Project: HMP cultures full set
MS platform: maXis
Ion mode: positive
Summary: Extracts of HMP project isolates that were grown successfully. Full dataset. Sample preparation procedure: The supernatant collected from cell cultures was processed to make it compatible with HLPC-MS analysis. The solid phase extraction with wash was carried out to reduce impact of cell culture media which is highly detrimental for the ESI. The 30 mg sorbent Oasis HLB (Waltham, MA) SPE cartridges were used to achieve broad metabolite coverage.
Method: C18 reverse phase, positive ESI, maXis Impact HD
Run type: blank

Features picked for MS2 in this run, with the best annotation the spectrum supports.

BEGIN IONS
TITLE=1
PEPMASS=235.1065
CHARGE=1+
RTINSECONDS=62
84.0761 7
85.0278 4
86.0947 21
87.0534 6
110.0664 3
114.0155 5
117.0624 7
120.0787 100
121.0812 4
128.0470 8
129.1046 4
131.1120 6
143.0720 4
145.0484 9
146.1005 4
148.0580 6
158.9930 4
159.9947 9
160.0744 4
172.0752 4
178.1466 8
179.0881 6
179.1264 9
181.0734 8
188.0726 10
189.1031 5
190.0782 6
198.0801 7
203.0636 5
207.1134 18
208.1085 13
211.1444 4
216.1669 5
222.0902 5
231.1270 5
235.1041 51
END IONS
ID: Ion C12H15N2O3+, likely [M+H]+ of C12H14N2O3; structure open.
Possible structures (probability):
Ser-phe, NC(CO)C(=O)NC(Cc1ccccc1)C(=O)O as [M+H-H2O]+, p=0.09
CYCLO(-PHE-SER), O=C1NC(Cc2ccccc2)C(=O)NC1CO as [M+H]+, p=0.05
something else, p=0.86
Annotated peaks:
85.0278: C4H5O2+
87.0534: C3H7N2O+
160.0744: C10H10NO+ loss of C2H5NO2
181.0734: C12H9N2+ loss of 3 H2O
235.1041: precursor

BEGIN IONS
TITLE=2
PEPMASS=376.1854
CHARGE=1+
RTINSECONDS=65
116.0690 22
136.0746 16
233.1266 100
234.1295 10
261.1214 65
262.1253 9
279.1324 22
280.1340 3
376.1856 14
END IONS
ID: Ion C19H26N3O5+, likely [M+H]+ of C19H25N3O5; structure open.
Possible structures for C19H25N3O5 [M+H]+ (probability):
Pro-Tyr-Pro, O=C(NC(Cc1ccc(O)cc1)C(=O)N1CCCC1C(=O)O)C1CCCN1, p=0.46
Tyr-Pro-Pro, NC(Cc1ccc(O)cc1)C(=O)N1CCCC1C(=O)N1CCCC1C(=O)O, p=0.06
something else, p=0.48
Annotated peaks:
116.0690: C5H10NO2+
136.0746: C8H10NO+
233.1266: C13H17N2O2+
261.1214: C14H17N2O3+
279.1324: C14H19N2O4+ loss of C5H7NO
376.1856: precursor

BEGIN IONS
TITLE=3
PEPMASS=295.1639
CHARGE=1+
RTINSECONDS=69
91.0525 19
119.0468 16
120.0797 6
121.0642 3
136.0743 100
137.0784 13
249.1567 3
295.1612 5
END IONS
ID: Level 3: C15H22N2O4 | [M+H]+ | H-Tyr-Leu-OH or isomer | CC(C)CC(NC(=O)C(N)Cc1ccc(O)cc1)C(=O)O Alternative with the same formula: H-Tyr-Ile-OH (CCC(C)C(NC(=O)C(N)Cc1ccc(O)cc1)C(=O)O). Class: Carboxylic acids and derivatives.
Annotated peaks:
91.0525: C7H7+
121.0642: C8H9O+
136.0743: C8H10NO+
249.1567: C14H21N2O2+ loss of CH2O2
295.1612: precursor

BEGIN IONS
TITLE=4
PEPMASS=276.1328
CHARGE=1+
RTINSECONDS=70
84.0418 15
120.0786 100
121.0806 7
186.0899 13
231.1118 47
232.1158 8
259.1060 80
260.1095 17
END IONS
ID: The ion is C14H18N3O3+. Class: Carboxylic acids and derivatives.
Possible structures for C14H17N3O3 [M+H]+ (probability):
Cyclo(S-Phe-S-Gln), NC(=O)CCC1NC(=O)C(Cc2ccccc2)NC1=O, p=0.30
something else, p=0.70
Annotated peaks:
186.0899: C12H12NO+ loss of C2H6N2O2
231.1118: C13H15N2O2+ loss of CH3NO
259.1060: C14H15N2O3+ loss of NH3

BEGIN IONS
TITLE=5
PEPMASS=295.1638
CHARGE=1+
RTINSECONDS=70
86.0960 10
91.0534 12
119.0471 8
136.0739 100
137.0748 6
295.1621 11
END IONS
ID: The ion is C15H23N2O4+. Class: Carboxylic acids and derivatives.
Annotated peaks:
86.0960: C5H12N+
91.0534: C7H7+
119.0471: C8H7O+
136.0739: C8H10NO+
295.1621: precursor

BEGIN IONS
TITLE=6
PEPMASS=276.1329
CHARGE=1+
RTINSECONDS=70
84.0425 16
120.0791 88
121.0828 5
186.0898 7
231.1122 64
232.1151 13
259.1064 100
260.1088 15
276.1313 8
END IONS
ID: The ion is C14H18N3O3+. Class: Carboxylic acids and derivatives.
Possible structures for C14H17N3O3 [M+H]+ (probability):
Cyclo(S-Phe-S-Gln), NC(=O)CCC1NC(=O)C(Cc2ccccc2)NC1=O, p=0.30
something else, p=0.70
Annotated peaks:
84.0425: C4H6NO+
186.0898: C12H12NO+ loss of C2H6N2O2
259.1064: C14H15N2O3+ loss of NH3
276.1313: precursor

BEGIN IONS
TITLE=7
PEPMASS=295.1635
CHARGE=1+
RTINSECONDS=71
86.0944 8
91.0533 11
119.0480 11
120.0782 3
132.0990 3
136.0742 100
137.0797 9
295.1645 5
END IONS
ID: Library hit: H-Tyr-Leu-OH; C15H22N2O4; [M+H]+; CC(C)CC(NC(=O)C(N)Cc1ccc(O)cc1)C(=O)O. Could also be H-Tyr-Ile-OH (CCC(C)C(NC(=O)C(N)Cc1ccc(O)cc1)C(=O)O).
Annotated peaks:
91.0533: C7H7+
119.0480: C8H7O+
136.0742: C8H10NO+
295.1645: precursor

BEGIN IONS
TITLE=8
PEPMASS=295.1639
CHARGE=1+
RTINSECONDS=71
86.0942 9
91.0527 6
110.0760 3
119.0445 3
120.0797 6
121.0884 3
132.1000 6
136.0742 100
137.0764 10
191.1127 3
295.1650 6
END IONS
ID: The ion is C15H23N2O4+. Class: Carboxylic acids and derivatives.
Annotated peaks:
91.0527: C7H7+
132.1000: C6H14NO2+
136.0742: C8H10NO+
295.1650: precursor

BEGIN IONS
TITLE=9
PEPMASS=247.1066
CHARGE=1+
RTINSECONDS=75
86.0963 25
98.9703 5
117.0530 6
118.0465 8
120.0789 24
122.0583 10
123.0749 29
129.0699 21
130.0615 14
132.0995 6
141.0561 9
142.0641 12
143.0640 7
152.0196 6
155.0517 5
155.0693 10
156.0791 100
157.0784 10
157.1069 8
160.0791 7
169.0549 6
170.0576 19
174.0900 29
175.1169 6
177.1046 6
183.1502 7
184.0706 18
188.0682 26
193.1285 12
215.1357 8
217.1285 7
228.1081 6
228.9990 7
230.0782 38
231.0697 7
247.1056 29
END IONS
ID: Ion C13H15N2O3+, likely [M+H]+ of C13H14N2O3; structure open.
Possible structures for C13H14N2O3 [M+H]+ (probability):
O=C(O)C1Cc2c([nH]c3ccccc23)C(CO)N1, p=0.44
2-amino-5-(1H-indol-3-yl)-4-oxopentanoic acid, NC(CC(=O)Cc1c[nH]c2ccccc12)C(=O)O, p=0.09
3-(3-acetylindol-3-yl)-2-aminopropanoic acid, CC(=O)C1(CC(N)C(=O)O)C=Nc2ccccc21, p=0.06
Hyrtioreticulin C, CC1NC(C(=O)O)Cc2c[nH]c3ccc(O)c1c23, p=0.05
something else, p=0.36
Annotated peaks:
117.0530: C5H9O3+
122.0583: C7H8NO+
142.0641: C10H8N+
155.0693: C8H11O3+ loss of C5H4N2
156.0791: C11H10N+ loss of C2H5NO3
170.0576: C11H8NO+ loss of C2H7NO2
174.0900: C11H12NO+ loss of C2H3NO2
188.0682: C11H10NO2+ loss of C2H5NO
230.0782: C13H12NO3+ loss of NH3
247.1056: precursor

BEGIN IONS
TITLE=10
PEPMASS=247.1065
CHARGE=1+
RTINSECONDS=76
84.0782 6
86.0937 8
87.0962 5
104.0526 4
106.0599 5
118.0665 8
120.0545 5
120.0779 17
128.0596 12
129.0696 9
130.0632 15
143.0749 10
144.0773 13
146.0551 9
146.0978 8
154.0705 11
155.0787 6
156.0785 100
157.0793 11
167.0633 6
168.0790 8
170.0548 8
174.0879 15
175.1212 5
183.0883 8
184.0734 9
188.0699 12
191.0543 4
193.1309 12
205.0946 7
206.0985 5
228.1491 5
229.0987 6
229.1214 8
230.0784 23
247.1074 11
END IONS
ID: Ion C13H15N2O3+, likely [M+H]+ of C13H14N2O3; structure open.
Possible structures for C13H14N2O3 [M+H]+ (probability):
O=C(O)C1Cc2c([nH]c3ccccc23)C(CO)N1, p=0.50
O=C(O)C1Cc2c([nH]c3ccccc23)CN1CO, p=0.04
N-Acetyltryptophan, CC(=O)NC(Cc1c[nH]c2ccccc12)C(=O)O, p=0.03
something else, p=0.43
Annotated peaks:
129.0696: C10H9+
130.0632: C9H8N+
156.0785: C11H10N+ loss of C2H5NO3
168.0790: C12H10N+ loss of CH5NO3
175.1212: C11H15N2+ loss of C2O3
184.0734: C12H10NO+ loss of CH5NO2
188.0699: C11H10NO2+ loss of C2H5NO
205.0946: C11H13N2O2+ loss of C2H2O
230.0784: C13H12NO3+ loss of NH3
247.1074: precursor

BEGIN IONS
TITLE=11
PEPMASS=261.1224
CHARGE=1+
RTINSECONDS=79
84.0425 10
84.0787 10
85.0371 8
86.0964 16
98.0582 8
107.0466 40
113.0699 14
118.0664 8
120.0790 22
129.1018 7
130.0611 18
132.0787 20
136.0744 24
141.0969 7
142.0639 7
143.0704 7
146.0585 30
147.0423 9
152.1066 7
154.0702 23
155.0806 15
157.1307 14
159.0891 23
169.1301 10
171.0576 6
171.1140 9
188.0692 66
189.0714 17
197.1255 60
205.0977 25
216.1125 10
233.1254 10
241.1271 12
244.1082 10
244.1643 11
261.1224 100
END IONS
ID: The ion is C14H17N2O3+. May be an in-source fragment.
Annotated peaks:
84.0425: C4H6NO+
86.0964: C5H12N+
98.0582: C5H8NO+
113.0699: C5H9N2O+
129.1018: C6H13N2O+
132.0787: C9H10N+
136.0744: C8H10NO+
142.0639: C10H8N+
146.0585: C9H8NO+
147.0423: C9H7O2+
155.0806: C7H11N2O2+
159.0891: C10H11N2+
171.1140: C13H15+ loss of CH2N2O3
188.0692: C11H10NO2+ loss of C3H7NO
233.1254: C13H17N2O2+ loss of CO
261.1224: precursor

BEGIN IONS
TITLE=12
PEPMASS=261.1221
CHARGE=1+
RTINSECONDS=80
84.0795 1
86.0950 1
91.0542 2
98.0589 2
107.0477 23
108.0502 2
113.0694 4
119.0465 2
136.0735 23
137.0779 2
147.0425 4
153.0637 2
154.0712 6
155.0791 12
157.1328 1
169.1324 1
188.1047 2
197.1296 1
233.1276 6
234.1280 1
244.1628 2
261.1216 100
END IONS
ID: Level 3: C14H16N2O3 | [M+H]+ | cyclo(tyrosyl-prolyl) or isomer | O=C1C(Cc2ccc(O)cc2)N=C(O)C2CCCN12.
Annotated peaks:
91.0542: C7H7+
98.0589: C5H8NO+
107.0477: C7H7O+
113.0694: C5H9N2O+
136.0735: C8H10NO+
147.0425: C9H7O2+
153.0637: C7H9N2O2+
154.0712: C7H10N2O2+•
155.0791: C7H11N2O2+
188.1047: C12H14NO+ loss of C2H3NO2
233.1276: C13H17N2O2+ loss of CO
261.1216: precursor

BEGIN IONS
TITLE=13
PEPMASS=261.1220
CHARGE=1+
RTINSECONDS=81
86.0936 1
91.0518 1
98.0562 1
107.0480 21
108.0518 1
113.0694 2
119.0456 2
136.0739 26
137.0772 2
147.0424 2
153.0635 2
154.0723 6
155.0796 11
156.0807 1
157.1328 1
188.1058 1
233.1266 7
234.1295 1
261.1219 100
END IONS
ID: Tentative: cyclo(tyrosyl-prolyl) (C14H16N2O3, [M+H]+), O=C1C(Cc2ccc(O)cc2)N=C(O)C2CCCN12, or a close isomer.
Annotated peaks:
107.0480: C7H7O+
113.0694: C5H9N2O+
136.0739: C8H10NO+
147.0424: C9H7O2+
153.0635: C7H9N2O2+
154.0723: C7H10N2O2+•
155.0796: C7H11N2O2+
188.1058: C12H14NO+ loss of C2H3NO2
233.1266: C13H17N2O2+ loss of CO
261.1219: precursor

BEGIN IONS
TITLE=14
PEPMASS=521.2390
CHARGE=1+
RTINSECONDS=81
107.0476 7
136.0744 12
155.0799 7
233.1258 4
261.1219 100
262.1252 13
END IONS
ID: The ion is C28H33N4O6+.
Annotated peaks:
107.0476: C7H7O+
136.0744: C8H10NO+
155.0799: C7H11N2O2+
261.1219: C14H17N2O3+

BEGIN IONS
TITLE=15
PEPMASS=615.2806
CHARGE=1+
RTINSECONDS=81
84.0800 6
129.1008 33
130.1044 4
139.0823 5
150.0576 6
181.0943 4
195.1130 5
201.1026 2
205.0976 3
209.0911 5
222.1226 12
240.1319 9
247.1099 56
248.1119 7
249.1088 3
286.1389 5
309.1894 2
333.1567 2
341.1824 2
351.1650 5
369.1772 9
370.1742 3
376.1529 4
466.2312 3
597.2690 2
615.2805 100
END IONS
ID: Formula C32H35FN8O4 ([M+H]+), rings plus double bonds: 19. No structure assigned.
Annotated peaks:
84.0800: C5H10N+
129.1008: C6H13N2O+
150.0576: C8H7FN2+•
195.1130: C7H16FN2O3+
205.0976: C8H14FN2O3+
615.2805: precursor

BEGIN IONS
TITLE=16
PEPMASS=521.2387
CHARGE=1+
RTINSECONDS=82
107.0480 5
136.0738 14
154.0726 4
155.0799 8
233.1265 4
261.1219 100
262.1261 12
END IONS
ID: The ion is C28H33N4O6+.
Annotated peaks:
107.0480: C7H7O+
136.0738: C8H10NO+
155.0799: C7H11N2O2+
261.1219: C14H17N2O3+

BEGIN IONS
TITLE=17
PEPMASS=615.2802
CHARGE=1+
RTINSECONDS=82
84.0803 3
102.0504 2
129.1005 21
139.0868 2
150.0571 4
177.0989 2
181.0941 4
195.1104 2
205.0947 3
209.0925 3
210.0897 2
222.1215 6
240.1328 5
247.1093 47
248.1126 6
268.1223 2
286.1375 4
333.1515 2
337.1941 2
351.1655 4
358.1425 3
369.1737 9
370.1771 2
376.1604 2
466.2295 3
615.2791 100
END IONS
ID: Ion C26H43N6O9S+, likely [M+H]+ of C26H42N6O9S; structure open. Class: Polypeptides.
Possible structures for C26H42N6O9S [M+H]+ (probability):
CSCCC(NC(=O)C1CCCN1C(=O)C(CCC(=O)O)NC(=O)C(CCCCN)NC(=O)C1CCC(=O)N1)C(=O)O (in silico), p=0.23
something else, p=0.77
Annotated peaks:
84.0803: C5H10N+
129.1005: C6H13N2O+
150.0571: C5H12NO2S+
205.0947: C11H13N2O2+
209.0925: C7H17N2O3S+
222.1215: C11H16N3O2+
240.1328: C11H18N3O3+
268.1223: C7H18N5O6+
286.1375: C12H20N3O5+
351.1655: C13H27N4O5S+
369.1737: C16H25N4O6+
615.2791: precursor

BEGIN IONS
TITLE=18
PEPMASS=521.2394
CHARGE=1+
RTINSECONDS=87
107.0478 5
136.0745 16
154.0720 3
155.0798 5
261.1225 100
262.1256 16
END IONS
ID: The ion is C28H33N4O6+. Class: Carboxylic acids and derivatives.
Annotated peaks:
107.0478: C7H7O+
136.0745: C8H10NO+
155.0798: C7H11N2O2+
261.1225: C14H17N2O3+
